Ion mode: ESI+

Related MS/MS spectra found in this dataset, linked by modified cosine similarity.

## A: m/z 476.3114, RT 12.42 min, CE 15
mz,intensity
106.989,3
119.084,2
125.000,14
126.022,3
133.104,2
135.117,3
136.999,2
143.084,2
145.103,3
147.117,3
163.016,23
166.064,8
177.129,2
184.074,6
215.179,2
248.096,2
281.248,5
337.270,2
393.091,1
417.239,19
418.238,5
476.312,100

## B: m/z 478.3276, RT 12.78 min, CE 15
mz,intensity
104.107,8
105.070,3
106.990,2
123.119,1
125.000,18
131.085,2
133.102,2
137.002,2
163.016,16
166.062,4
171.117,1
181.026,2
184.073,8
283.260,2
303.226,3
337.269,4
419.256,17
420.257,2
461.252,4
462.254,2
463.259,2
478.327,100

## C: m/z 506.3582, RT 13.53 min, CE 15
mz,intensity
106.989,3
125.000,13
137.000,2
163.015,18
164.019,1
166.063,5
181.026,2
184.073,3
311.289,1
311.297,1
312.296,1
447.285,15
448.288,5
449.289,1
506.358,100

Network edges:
C vs A: delta m/z 30.047, +C2H6
C vs B: delta m/z 28.031, +C2H4

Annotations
C: C26H52NO6P, [M+H]+: LPC O-18:2 or an isomer (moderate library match).
A: Propagated from C (-C2H6): C24H46NO6P as [M+H]+.
B: Propagated from C (-C2H4): C24H48NO6P as [M+H]+. Probably C2H4 fewer (chain two carbons shorter); the site is not known.
